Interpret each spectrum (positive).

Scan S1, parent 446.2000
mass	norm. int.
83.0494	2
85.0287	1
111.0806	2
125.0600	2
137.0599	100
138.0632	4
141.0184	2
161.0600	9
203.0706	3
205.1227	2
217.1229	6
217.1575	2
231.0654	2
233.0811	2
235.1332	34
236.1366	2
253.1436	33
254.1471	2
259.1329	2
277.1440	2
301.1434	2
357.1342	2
C20H32NO10+; most likely C20H28O10 as [M+NH4]+. No structure assigned. It comes off at 183 s.
Fragment ions: 137.0599 C8H9O2+ | 161.0600 C10H9O2+ | 217.1229 C14H17O2+ | 235.1332 C14H19O3+ | 253.1436 C14H21O4+

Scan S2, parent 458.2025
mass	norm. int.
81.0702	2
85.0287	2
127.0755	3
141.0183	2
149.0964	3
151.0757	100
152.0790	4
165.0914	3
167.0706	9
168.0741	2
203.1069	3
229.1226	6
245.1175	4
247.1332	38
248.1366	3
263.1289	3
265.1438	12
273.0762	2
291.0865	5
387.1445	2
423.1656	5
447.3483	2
C21H32NO10+; most likely C21H28O10 as [M+NH4]+. No structure assigned. Class: Organooxygen compounds. It comes off at 185 s.
Fragment ions: 151.0757 C9H11O2+ | 167.0706 C9H11O3+ | 229.1226 C15H17O2+ | 247.1332 C15H19O3+ | 265.1438 C15H21O4+ | 423.1656 C21H27O9+ (loss of H2O + NH3)
Possible structures for C21H28O10 [M+NH4]+ (probability): gamma-CEHC glucuronide, Cc1c(OC2OC(C(=O)O)C(O)C(O)C2O)cc2c(c1C)OC(C)(CCC(=O)O)CC2: 45% | other: 55%

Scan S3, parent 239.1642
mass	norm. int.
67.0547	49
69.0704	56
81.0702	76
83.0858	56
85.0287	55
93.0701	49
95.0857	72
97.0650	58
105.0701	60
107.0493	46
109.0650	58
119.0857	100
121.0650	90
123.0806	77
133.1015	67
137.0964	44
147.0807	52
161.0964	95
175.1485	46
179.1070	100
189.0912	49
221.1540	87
The ion is C14H23O3+. It comes off at 183 s.
Fragment ions: 67.0547 C5H7+ | 69.0704 C5H9+ | 81.0702 C6H9+ | 83.0858 C6H11+ | 85.0287 C4H5O2+ | 93.0701 C7H9+ | 95.0857 C7H11+ | 97.0650 C6H9O+ | 105.0701 C8H9+ | 107.0493 C7H7O+ | 109.0650 C7H9O+ | 119.0857 C9H11+ | 121.0650 C8H9O+ | 123.0806 C8H11O+ | 133.1015 C10H13+ | 137.0964 C9H13O+ | 161.0964 C11H13O+ (loss of C3H10O2) | 175.1485 C13H19+ (loss of CH2O2 + H2O) | 179.1070 C11H15O2+ (loss of C3H8O) | 221.1540 C14H21O2+ (loss of H2O)

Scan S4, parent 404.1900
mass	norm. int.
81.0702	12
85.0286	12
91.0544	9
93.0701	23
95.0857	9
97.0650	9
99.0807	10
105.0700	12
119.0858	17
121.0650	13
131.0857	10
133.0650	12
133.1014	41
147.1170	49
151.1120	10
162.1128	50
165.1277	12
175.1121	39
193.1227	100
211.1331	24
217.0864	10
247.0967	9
The ion is C18H30NO9+. It comes off at 176 s.
Fragment ions: 81.0702 C6H9+ | 85.0286 C4H5O2+ | 91.0544 C7H7+ | 93.0701 C7H9+ | 95.0857 C7H11+ | 97.0650 C6H9O+ | 99.0807 C6H11O+ | 105.0700 C8H9+ | 119.0858 C9H11+ | 121.0650 C8H9O+ | 131.0857 C10H11+ | 133.0650 C9H9O+ | 133.1014 C10H13+ | 147.1170 C11H15+ | 151.1120 C10H15O+ | 162.1128 C7H16NO3+ | 165.1277 C11H17O+ | 175.1121 C12H15O+ | 193.1227 C12H17O2+ | 211.1331 C12H19O3+ | 217.0864 C13H13O3+

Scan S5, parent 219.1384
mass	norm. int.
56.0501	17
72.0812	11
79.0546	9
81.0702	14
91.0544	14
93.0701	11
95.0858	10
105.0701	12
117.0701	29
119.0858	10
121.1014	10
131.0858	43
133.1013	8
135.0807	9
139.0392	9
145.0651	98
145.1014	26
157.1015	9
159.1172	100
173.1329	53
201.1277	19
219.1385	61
The ion is C14H19O2+. It comes off at 191 s.
Fragment ions: 79.0546 C6H7+ | 81.0702 C6H9+ | 91.0544 C7H7+ | 93.0701 C7H9+ | 95.0858 C7H11+ | 105.0701 C8H9+ | 117.0701 C9H9+ | 119.0858 C9H11+ | 121.1014 C9H13+ (loss of C5H6O2) | 131.0858 C10H11+ (loss of C4H8O2) | 133.1013 C10H13+ (loss of C4H6O2) | 135.0807 C9H11O+ (loss of C5H8O) | 145.0651 C10H9O+ (loss of C4H10O) | 145.1014 C11H13+ (loss of C3H6O2) | 157.1015 C12H13+ (loss of C2H6O2) | 159.1172 C12H15+ (loss of C2H4O2) | 173.1329 C13H17+ (loss of CH2O2) | 201.1277 C14H17O+ (loss of H2O) | 219.1385 C14H19O2+ precursor

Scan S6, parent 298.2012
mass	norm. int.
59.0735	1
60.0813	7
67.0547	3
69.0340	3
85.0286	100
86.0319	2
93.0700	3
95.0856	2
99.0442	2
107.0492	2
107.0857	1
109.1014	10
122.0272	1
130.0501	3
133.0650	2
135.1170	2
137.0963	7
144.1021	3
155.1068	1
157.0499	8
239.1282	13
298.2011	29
[M+H]+ of CAR 9:2, C16H27NO4 (rule-based lipid annotation). Double-bond position and branching are not determined. It comes off at 183 s.
Fragment ions: 60.0813 C3H10N+ | 85.0286 C4H5O2+ | 109.1014 C8H13+ | 137.0963 C9H13O+ | 157.0499 C7H9O4+ | 239.1282 C13H19O4+ (loss of C3H9N) | 298.2011 C16H28NO4+ precursor

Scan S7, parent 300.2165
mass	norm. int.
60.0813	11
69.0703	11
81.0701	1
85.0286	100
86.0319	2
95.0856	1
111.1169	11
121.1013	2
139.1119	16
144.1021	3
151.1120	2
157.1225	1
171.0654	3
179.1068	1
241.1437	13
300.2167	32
[M+H]+ of CAR 9:1, C16H29NO4 (rule-based lipid annotation). It comes off at 190 s.
Fragment ions: 60.0813 C3H10N+ | 69.0703 C5H9+ | 85.0286 C4H5O2+ | 111.1169 C8H15+ | 139.1119 C9H15O+ | 241.1437 C13H21O4+ (loss of C3H9N) | 300.2167 C16H30NO4+ precursor

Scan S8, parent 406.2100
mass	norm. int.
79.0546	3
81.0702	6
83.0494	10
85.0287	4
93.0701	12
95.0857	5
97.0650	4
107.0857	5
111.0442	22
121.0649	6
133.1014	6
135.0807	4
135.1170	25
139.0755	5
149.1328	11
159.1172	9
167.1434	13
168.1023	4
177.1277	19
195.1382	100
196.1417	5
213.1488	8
C18H32NO9+; most likely C18H28O9 as [M+NH4]+. No structure assigned. It comes off at 193 s.
Fragment ions: 81.0702 C6H9+ | 83.0494 C5H7O+ | 93.0701 C7H9+ | 95.0857 C7H11+ | 107.0857 C8H11+ | 111.0442 C6H7O2+ | 121.0649 C8H9O+ | 133.1014 C10H13+ | 135.0807 C9H11O+ | 135.1170 C10H15+ | 139.0755 C8H11O2+ | 149.1328 C11H17+ | 159.1172 C12H15+ | 167.1434 C11H19O+ | 177.1277 C12H17O+ | 195.1382 C12H19O2+ | 213.1488 C12H21O3+

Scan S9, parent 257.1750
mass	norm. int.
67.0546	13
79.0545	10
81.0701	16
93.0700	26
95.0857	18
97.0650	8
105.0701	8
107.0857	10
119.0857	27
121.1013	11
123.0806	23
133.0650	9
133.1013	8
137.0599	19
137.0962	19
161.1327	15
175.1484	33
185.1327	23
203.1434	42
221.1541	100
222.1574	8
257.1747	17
The ion is C14H25O4+. Class: Fatty Acyls. It comes off at 175 s.
Fragment ions: 67.0546 C5H7+ | 79.0545 C6H7+ | 81.0701 C6H9+ | 93.0700 C7H9+ | 95.0857 C7H11+ | 97.0650 C6H9O+ | 105.0701 C8H9+ | 107.0857 C8H11+ | 119.0857 C9H11+ | 121.1013 C9H13+ | 123.0806 C8H11O+ | 133.0650 C9H9O+ | 133.1013 C10H13+ | 137.0599 C8H9O2+ | 137.0962 C9H13O+ | 161.1327 C12H17+ (loss of C2H8O4) | 175.1484 C13H19+ (loss of CH6O4) | 185.1327 C14H17+ (loss of H8O4) | 203.1434 C14H19O+ (loss of 3 H2O) | 221.1541 C14H21O2+ (loss of 2 H2O) | 257.1747 C14H25O4+ precursor

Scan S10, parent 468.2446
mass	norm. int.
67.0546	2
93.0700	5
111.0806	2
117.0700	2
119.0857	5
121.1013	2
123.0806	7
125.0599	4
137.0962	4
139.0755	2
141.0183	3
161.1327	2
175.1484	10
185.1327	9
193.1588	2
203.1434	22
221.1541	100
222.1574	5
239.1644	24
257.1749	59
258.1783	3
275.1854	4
C20H38NO11+; most likely C20H34O11 as [M+NH4]+. No structure assigned. Class: Fatty Acyls. It comes off at 174 s.
Fragment ions: 93.0700 C7H9+ | 119.0857 C9H11+ | 123.0806 C8H11O+ | 137.0962 C9H13O+ | 175.1484 C13H19+ | 185.1327 C14H17+ | 203.1434 C14H19O+ | 221.1541 C14H21O2+ | 239.1644 C14H23O3+ | 257.1749 C14H25O4+

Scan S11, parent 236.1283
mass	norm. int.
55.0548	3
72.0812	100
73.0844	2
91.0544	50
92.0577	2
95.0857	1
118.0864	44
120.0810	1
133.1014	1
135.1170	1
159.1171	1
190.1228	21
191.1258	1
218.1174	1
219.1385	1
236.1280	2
[M+H]+ of C13H17NO3; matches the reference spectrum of CC(C)C(NC(=O)Cc1ccccc1)C(=O)O. It comes off at 188 s.
Fragment ions: 55.0548 C4H7+ | 72.0812 C4H10N+ valine immonium | 91.0544 C7H7+ benzyl/tropylium | 118.0864 C5H12NO2+ (*NC(C(=O)O)C(C)C) | 190.1228 C12H16NO+ (loss of CH2O2) | 218.1174 C13H16NO2+ (loss of H2O) | 236.1280 C13H18NO3+ precursor

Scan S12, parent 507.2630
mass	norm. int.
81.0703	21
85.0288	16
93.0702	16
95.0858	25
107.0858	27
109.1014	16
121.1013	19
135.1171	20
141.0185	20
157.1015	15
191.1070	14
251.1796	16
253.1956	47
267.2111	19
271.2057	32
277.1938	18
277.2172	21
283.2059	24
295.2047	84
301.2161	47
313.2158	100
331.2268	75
The ion is C27H39O9+. Class: Steroids and steroid derivatives. It comes off at 191 s.
Fragment ions: 81.0703 C6H9+ | 85.0288 C4H5O2+ | 93.0702 C7H9+ | 95.0858 C7H11+ | 107.0858 C8H11+ | 109.1014 C8H13+ | 121.1013 C9H13+ | 135.1171 C10H15+ | 141.0185 C6H5O4+ | 157.1015 C12H13+ | 191.1070 C12H15O2+ | 251.1796 C19H23+ | 253.1956 C19H25+ | 267.2111 C20H27+ | 271.2057 C19H27O+ | 277.1938 C21H25+ | 277.2172 C18H29O2+ | 283.2059 C20H27O+ | 295.2047 C21H27O+ | 301.2161 C20H29O2+ | 313.2158 C21H29O2+ | 331.2268 C21H31O3+
Possible structures (probability): Cortolone-3-glucuronide, CC12CC(OC3OC(C(=O)O)C(O)C(O)C3O)CCC1CCC1C2C(=O)CC2(C)C1CCC2(O)C(O)CO as [M+H-2H2O]+: 18% | CC12CCC(OC3OC(C(=O)O)C(O)C(O)C3O)CC1CCC1C2C(O)CC2(C)C1CCC2(O)C(=O)CO as [M+H-2H2O]+: 11% | CC12CC(=O)C3C(CCC4CC(OC5OC(C(=O)O)C(O)C(O)C5O)CCC43C)C1CCC2C(=O)CO as [M+H-H2O]+: 6% | CC12CC(=O)C3C(CCC4CC(O)CCC43C)C1CCC2C(=O)COC1OC(C(=O)O)C(O)C(O)C1O as [M+H-H2O]+: 4% | other: 61%

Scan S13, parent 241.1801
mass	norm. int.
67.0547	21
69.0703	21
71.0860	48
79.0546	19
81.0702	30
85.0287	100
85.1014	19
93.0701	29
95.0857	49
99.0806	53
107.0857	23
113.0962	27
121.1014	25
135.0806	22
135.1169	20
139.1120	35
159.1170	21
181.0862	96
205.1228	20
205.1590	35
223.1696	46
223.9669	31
The ion is C14H25O3+. It comes off at 194 s.
Fragment ions: 67.0547 C5H7+ | 69.0703 C5H9+ | 71.0860 C5H11+ | 79.0546 C6H7+ | 81.0702 C6H9+ | 85.0287 C4H5O2+ | 85.1014 C6H13+ | 93.0701 C7H9+ | 95.0857 C7H11+ | 99.0806 C6H11O+ | 107.0857 C8H11+ | 113.0962 C7H13O+ | 121.1014 C9H13+ | 135.1169 C10H15+ | 139.1120 C9H15O+ | 159.1170 C12H15+ (loss of C2H10O3) | 205.1590 C14H21O+ (loss of 2 H2O) | 223.1696 C14H23O2+ (loss of H2O)

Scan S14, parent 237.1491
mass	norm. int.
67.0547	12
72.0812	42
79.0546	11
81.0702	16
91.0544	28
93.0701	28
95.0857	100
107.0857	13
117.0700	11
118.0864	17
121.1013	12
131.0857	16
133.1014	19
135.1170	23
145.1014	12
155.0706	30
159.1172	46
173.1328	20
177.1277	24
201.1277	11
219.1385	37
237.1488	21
The ion is C14H21O3+. It comes off at 192 s.
Fragment ions: 67.0547 C5H7+ | 79.0546 C6H7+ | 81.0702 C6H9+ | 91.0544 C7H7+ | 93.0701 C7H9+ | 95.0857 C7H11+ | 107.0857 C8H11+ | 117.0700 C9H9+ | 121.1013 C9H13+ | 131.0857 C10H11+ | 133.1014 C10H13+ | 135.1170 C10H15+ | 145.1014 C11H13+ (loss of C3H8O3) | 155.0706 C8H11O3+ (loss of C6H10) | 159.1172 C12H15+ (loss of C2H6O3) | 173.1328 C13H17+ (loss of CH2O2 + H2O) | 177.1277 C12H17O+ (loss of C2H4O2) | 201.1277 C14H17O+ (loss of 2 H2O) | 219.1385 C14H19O2+ (loss of H2O) | 237.1488 C14H21O3+ precursor

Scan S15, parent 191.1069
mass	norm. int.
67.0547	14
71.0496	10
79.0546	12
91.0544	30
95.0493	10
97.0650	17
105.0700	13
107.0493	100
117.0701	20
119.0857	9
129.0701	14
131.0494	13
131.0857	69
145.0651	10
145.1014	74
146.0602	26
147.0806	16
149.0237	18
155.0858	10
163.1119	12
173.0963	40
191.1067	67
The ion is C12H15O2+. It comes off at 194 s.
Fragment ions: 67.0547 C5H7+ | 71.0496 C4H7O+ | 79.0546 C6H7+ | 91.0544 C7H7+ | 95.0493 C6H7O+ (loss of C6H8O) | 97.0650 C6H9O+ (loss of C6H6O) | 105.0700 C8H9+ (loss of C4H6O2) | 107.0493 C7H7O+ (loss of C5H8O) | 117.0701 C9H9+ (loss of C3H6O2) | 119.0857 C9H11+ (loss of C3H4O2) | 129.0701 C10H9+ (loss of C2H6O2) | 131.0494 C9H7O+ (loss of C3H8O) | 131.0857 C10H11+ (loss of C2H4O2) | 145.0651 C10H9O+ (loss of C2H6O) | 145.1014 C11H13+ (loss of CH2O2) | 147.0806 C10H11O+ (loss of C2H4O) | 155.0858 C12H11+ (loss of 2 H2O) | 163.1119 C11H15O+ (loss of CO) | 173.0963 C12H13O+ (loss of H2O) | 191.1067 C12H15O2+ precursor

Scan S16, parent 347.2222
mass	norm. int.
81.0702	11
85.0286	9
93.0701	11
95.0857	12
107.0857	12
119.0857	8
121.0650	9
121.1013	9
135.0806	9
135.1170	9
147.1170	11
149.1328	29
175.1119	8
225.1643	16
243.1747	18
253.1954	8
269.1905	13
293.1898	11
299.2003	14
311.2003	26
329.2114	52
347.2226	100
The ion is C21H31O4+. Class: Steroids and steroid derivatives. It comes off at 187 s.
Fragment ions: 81.0702 C6H9+ | 85.0286 C4H5O2+ | 93.0701 C7H9+ | 95.0857 C7H11+ | 107.0857 C8H11+ | 119.0857 C9H11+ | 121.0650 C8H9O+ | 121.1013 C9H13+ | 135.0806 C9H11O+ | 135.1170 C10H15+ | 147.1170 C11H15+ | 149.1328 C11H17+ | 175.1119 C12H15O+ | 225.1643 C17H21+ | 243.1747 C17H23O+ | 253.1954 C19H25+ (loss of C2H6O4) | 269.1905 C19H25O+ (loss of C2H6O3) | 293.1898 C21H25O+ (loss of 3 H2O) | 299.2003 C20H27O2+ (loss of CH4O2) | 311.2003 C21H27O2+ (loss of 2 H2O) | 329.2114 C21H29O3+ (loss of H2O) | 347.2226 C21H31O4+ precursor

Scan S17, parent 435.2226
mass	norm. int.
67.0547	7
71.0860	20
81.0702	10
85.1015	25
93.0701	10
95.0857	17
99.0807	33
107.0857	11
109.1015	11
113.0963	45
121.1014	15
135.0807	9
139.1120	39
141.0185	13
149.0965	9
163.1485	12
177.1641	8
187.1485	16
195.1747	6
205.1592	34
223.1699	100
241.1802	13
C20H35O10+; most likely C20H34O10 as [M+H]+. No structure assigned. Class: Fatty Acyls. It comes off at 191 s.
Fragment ions: 67.0547 C5H7+ | 71.0860 C5H11+ | 81.0702 C6H9+ | 85.1015 C6H13+ | 93.0701 C7H9+ | 95.0857 C7H11+ | 99.0807 C6H11O+ | 107.0857 C8H11+ | 109.1015 C8H13+ | 113.0963 C7H13O+ | 121.1014 C9H13+ | 135.0807 C9H11O+ | 139.1120 C9H15O+ | 141.0185 C6H5O4+ | 149.0965 C10H13O+ | 163.1485 C12H19+ | 177.1641 C13H21+ | 187.1485 C14H19+ | 195.1747 C13H23O+ | 205.1592 C14H21O+ | 223.1699 C14H23O2+ | 241.1802 C14H25O3+

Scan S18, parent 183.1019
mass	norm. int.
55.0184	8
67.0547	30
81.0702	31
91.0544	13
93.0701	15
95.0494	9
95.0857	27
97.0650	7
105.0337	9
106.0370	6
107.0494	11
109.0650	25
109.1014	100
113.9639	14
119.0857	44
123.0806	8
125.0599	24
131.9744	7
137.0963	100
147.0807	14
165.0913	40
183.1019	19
The ion is C10H15O3+. It comes off at 177 s.
Fragment ions: 55.0184 C3H3O+ | 67.0547 C5H7+ | 81.0702 C6H9+ | 91.0544 C7H7+ (loss of C3H8O3) | 93.0701 C7H9+ (loss of C3H6O3) | 95.0494 C6H7O+ (loss of C4H8O2) | 95.0857 C7H11+ (loss of C3H4O3) | 97.0650 C6H9O+ (loss of C4H6O2) | 105.0337 C7H5O+ (loss of C3H10O2) | 107.0494 C7H7O+ (loss of C3H8O2) | 109.0650 C7H9O+ (loss of C3H6O2) | 109.1014 C8H13+ (loss of C2H2O3) | 119.0857 C9H11+ (loss of CH2O2 + H2O) | 123.0806 C8H11O+ (loss of C2H4O2) | 125.0599 C7H9O2+ (loss of C3H6O) | 137.0963 C9H13O+ (loss of CH2O2) | 147.0807 C10H11O+ (loss of 2 H2O) | 165.0913 C10H13O2+ (loss of H2O) | 183.1019 C10H15O3+ precursor

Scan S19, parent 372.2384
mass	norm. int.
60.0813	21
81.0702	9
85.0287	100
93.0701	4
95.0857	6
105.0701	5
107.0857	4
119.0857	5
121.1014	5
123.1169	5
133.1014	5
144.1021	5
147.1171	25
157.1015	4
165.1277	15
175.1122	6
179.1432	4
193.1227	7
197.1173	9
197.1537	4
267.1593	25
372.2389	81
acylcarnitine; CAR 12:2;O2; C19H33NO6; [M+H]+. Only the carbons, unsaturation and extra oxygens of the chain are known. It comes off at 188 s.
Fragment ions: 60.0813 C3H10N+ | 81.0702 C6H9+ | 85.0287 C4H5O2+ | 95.0857 C7H11+ | 105.0701 C8H9+ | 119.0857 C9H11+ | 121.1014 C9H13+ | 123.1169 C9H15+ | 133.1014 C10H13+ | 144.1021 C7H14NO2+ | 147.1171 C11H15+ | 165.1277 C11H17O+ | 175.1122 C12H15O+ | 179.1432 C12H19O+ | 193.1227 C12H17O2+ | 197.1173 C11H17O3+ | 267.1593 C15H23O4+ | 372.2389 C19H34NO6+ precursor

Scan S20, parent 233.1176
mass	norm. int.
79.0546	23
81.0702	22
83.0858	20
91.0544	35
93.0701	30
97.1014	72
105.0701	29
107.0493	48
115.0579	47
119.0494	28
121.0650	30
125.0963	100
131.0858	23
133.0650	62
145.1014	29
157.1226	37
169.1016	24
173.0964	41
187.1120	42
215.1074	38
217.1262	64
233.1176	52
The ion is C14H17O3+. It comes off at 193 s.
Fragment ions: 79.0546 C6H7+ | 81.0702 C6H9+ | 83.0858 C6H11+ | 91.0544 C7H7+ | 93.0701 C7H9+ | 97.1014 C7H13+ | 105.0701 C8H9+ | 107.0493 C7H7O+ | 119.0494 C8H7O+ | 121.0650 C8H9O+ | 125.0963 C8H13O+ | 131.0858 C10H11+ | 133.0650 C9H9O+ | 145.1014 C11H13+ (loss of C3H4O3) | 169.1016 C13H13+ (loss of CH2O2 + H2O) | 173.0964 C12H13O+ (loss of C2H4O2) | 187.1120 C13H15O+ (loss of CH2O2) | 215.1074 C14H15O2+ (loss of H2O) | 233.1176 C14H17O3+ precursor

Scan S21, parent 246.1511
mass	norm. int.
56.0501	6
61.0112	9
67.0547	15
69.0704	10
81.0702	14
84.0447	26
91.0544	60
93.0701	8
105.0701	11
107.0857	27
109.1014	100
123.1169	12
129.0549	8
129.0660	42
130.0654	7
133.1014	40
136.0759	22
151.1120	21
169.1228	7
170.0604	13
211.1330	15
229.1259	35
The ion is C12H24NO2S+. It comes off at 194 s.
Fragment ions: 56.0501 C3H6N+ | 61.0112 C2H5S+ | 67.0547 C5H7+ | 69.0704 C5H9+ | 81.0702 C6H9+ | 84.0447 C4H6NO+ | 91.0544 C7H7+ | 93.0701 C7H9+ | 105.0701 C8H9+ | 107.0857 C8H11+ | 109.1014 C8H13+ | 123.1169 C9H15+ | 133.1014 C10H13+ | 151.1120 C10H15O+ (loss of C2H9NOS) | 169.1228 C10H17O2+ (loss of C2H7NS) | 229.1259 C12H21O2S+ (loss of NH3)

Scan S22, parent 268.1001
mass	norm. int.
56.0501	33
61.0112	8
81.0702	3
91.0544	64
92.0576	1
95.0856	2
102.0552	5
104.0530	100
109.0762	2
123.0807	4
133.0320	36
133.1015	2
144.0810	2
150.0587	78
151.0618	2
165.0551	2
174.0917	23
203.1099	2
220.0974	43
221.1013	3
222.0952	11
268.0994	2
C13H17NO3S, [M+H]+, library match (level 2). SMILES CSCCC(NC(=O)Cc1ccccc1)C(=O)O. It comes off at 189 s.
Fragment ions: 56.0501 C3H6N+ | 61.0112 C2H5S+ | 91.0544 C7H7+ benzyl/tropylium | 102.0552 C4H8NO2+ | 104.0530 C4H10NS+ | 133.0320 C5H9O2S+ (*C(CCSC)C(=O)O) | 144.0810 C10H10N+ | 150.0587 C5H12NO2S+ (*NC(CCSC)C(=O)O) | 174.0917 C11H12NO+ (loss of C2H6O2S) | 220.0974 C12H14NO3+ (loss of CH4S) | 222.0952 C12H16NOS+ (loss of CH2O2) | 268.0994 C13H18NO3S+ precursor

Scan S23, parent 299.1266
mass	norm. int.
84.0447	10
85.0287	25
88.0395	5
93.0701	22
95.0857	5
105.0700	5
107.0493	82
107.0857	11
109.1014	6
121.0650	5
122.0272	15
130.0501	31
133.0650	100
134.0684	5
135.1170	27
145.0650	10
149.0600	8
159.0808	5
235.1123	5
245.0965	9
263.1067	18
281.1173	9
[M+H]+ of C18H18O4: Enterolactone, O=C1OCC(Cc2cccc(O)c2)C1Cc1cccc(O)c1, or an isomer much like it. It comes off at 180 s.
Fragment ions: 85.0287 C4H5O2+ | 93.0701 C7H9+ | 95.0857 C7H11+ | 105.0700 C8H9+ | 107.0493 C7H7O+ | 107.0857 C8H11+ | 109.1014 C8H13+ | 121.0650 C8H9O+ | 133.0650 C9H9O+ | 135.1170 C10H15+ | 145.0650 C10H9O+ | 149.0600 C9H9O2+ | 159.0808 C11H11O+ | 235.1123 C17H15O+ (loss of CH2O2 + H2O) | 245.0965 C18H13O+ (loss of 3 H2O) | 263.1067 C18H15O2+ (loss of 2 H2O) | 281.1173 C18H17O3+ (loss of H2O)
Possible structures for C18H18O4 [M+H]+ (probability): Enterolactone, O=C1OCC(Cc2cccc(O)c2)C1Cc1cccc(O)c1: 48% | 4,5-bis[(3-hydroxyphenyl)methyl]oxolan-3-one, O=C1COC(Cc2cccc(O)c2)C1Cc1cccc(O)c1: 6% | other: 46%

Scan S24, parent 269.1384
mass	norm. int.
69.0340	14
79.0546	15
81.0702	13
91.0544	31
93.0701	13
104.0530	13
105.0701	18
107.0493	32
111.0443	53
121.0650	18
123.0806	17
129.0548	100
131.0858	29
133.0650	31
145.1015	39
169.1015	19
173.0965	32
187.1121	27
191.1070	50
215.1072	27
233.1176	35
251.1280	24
C14H21O5+; most likely C14H20O5 as [M+H]+. No structure assigned. It comes off at 192 s.
Fragment ions: 69.0340 C4H5O+ | 79.0546 C6H7+ | 81.0702 C6H9+ | 91.0544 C7H7+ | 93.0701 C7H9+ | 105.0701 C8H9+ | 107.0493 C7H7O+ | 111.0443 C6H7O2+ | 121.0650 C8H9O+ | 123.0806 C8H11O+ | 129.0548 C6H9O3+ | 131.0858 C10H11+ | 133.0650 C9H9O+ | 145.1015 C11H13+ | 169.1015 C13H13+ | 173.0965 C12H13O+ (loss of C2H8O4) | 187.1121 C13H15O+ (loss of CH6O4) | 191.1070 C12H15O2+ (loss of C2H6O3) | 215.1072 C14H15O2+ (loss of 3 H2O) | 233.1176 C14H17O3+ (loss of 2 H2O) | 251.1280 C14H19O4+ (loss of H2O)

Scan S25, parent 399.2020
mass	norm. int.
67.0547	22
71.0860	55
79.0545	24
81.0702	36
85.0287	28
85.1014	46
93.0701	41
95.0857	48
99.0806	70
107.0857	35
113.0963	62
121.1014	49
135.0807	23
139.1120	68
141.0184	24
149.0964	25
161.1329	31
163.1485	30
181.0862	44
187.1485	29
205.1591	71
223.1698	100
The ion is C20H31O8+. It comes off at 192 s.
Fragment ions: 67.0547 C5H7+ | 71.0860 C5H11+ | 79.0545 C6H7+ | 81.0702 C6H9+ | 85.0287 C4H5O2+ | 85.1014 C6H13+ | 93.0701 C7H9+ | 95.0857 C7H11+ | 99.0806 C6H11O+ | 107.0857 C8H11+ | 113.0963 C7H13O+ | 121.1014 C9H13+ | 135.0807 C9H11O+ | 139.1120 C9H15O+ | 141.0184 C6H5O4+ | 149.0964 C10H13O+ | 161.1329 C12H17+ | 163.1485 C12H19+ | 181.0862 C10H13O3+ | 187.1485 C14H19+ | 205.1591 C14H21O+ | 223.1698 C14H23O2+

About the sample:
Organism: Homo sapiens
Acquired on: Q Exactive
Material: urine
Extract: methanol
Clinical group: healthy
Method: C18 positive ESI, Q Exactive
Project: Amerindians UrbanizationGradient
Accession: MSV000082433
